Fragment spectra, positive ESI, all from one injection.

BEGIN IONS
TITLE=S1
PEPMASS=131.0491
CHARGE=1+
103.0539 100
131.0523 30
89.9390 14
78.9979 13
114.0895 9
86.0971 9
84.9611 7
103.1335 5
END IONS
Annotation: Composition C9H7O+; not identified further. Confidence 0.97. Retention time: 0.7 min.
Chance of each structure for C9H8O2 [M+H-H2O]+: Cinnamic acid, O=C(O)C=Cc1ccccc1 (0.30); something else (0.70)
Peak assignments: 103.0539 C8H7+

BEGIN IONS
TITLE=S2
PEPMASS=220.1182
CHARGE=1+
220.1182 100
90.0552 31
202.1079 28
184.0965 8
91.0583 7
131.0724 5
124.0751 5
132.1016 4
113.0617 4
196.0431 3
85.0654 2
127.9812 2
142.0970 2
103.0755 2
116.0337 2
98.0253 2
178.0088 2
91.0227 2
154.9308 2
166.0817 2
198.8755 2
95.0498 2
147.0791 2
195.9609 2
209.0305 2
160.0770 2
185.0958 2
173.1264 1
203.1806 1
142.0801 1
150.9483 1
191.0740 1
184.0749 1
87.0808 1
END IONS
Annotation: Level 3: C9H17NO5 | [M+H]+ | pantothenic acid or isomer | CC(C)(CO)C(O)C(=O)NCCC(=O)O. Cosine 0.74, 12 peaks. Retention time: 0.9 min.
Peak assignments: 220.1182 precursor; 202.1079 C9H16NO4+; 184.0965 C9H14NO3+; 124.0751 C7H10NO+; 116.0337 C4H6NO3+; 103.0755 C5H11O2+; 95.0498 C6H7O+; 90.0552 C3H8NO2+; 87.0808 C5H11O+; 85.0654 C5H9O+

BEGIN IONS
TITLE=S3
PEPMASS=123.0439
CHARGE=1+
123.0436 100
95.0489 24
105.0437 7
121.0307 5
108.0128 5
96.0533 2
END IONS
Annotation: Ion C7H7O2+, likely [M+H]+ of C7H6O2; structure open. Confidence 0.91. Retention time: 2.1 min.
Chance of each structure for C7H6O2 [M+H]+: 4-hydroxybenzaldehyde, O=Cc1ccc(O)cc1 (0.14); something else (0.86)
Peak assignments: 123.0436 precursor; 95.0489 C6H7O+

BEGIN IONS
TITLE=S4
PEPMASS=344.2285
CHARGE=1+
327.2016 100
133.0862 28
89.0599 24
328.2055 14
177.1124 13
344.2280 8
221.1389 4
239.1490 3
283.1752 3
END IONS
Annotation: [M+NH4]+ of C14H30O8: heptaethylene glycol, OCCOCCOCCOCCOCCOCCOCCO. Confidence 0.97. Retention time: 2.3 min.
Chance of each structure for C14H30O8 [M+NH4]+: heptaethylene glycol, OCCOCCOCCOCCOCCOCCOCCO (0.97); something else (0.03)
Peak assignments: 344.2280 precursor; 327.2016 C14H31O8+; 89.0599 C4H9O2+ (*CCOCCO)

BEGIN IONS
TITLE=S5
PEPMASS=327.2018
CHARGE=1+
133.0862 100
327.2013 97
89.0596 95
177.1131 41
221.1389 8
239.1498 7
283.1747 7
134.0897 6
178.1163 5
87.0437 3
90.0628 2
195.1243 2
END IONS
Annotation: [M+H]+ of C14H30O8: heptaethylene glycol, OCCOCCOCCOCCOCCOCCOCCO. Confidence 0.96. Retention time: 2.3 min.
Chance of each structure for C14H30O8 [M+H]+: heptaethylene glycol, OCCOCCOCCOCCOCCOCCOCCO (0.96); something else (0.04)
Peak assignments: 327.2013 precursor; 283.1747 C12H27O7+; 239.1498 C10H23O6+ (*OCCOCCOCCOCCOCCO); 221.1389 C10H21O5+ (*CCOCCOCCOCCOCCO); 89.0596 C4H9O2+ (*CCOCCO)

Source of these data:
Source: Homo sapiens
MS platform: maXis impact HD
Preparation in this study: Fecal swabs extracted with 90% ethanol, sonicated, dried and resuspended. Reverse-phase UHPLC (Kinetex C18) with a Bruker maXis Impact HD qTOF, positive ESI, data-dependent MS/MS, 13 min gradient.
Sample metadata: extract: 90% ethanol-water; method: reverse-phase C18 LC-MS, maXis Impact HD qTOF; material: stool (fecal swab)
Data set: American Gut Phase 1 - Metabolomics
Repository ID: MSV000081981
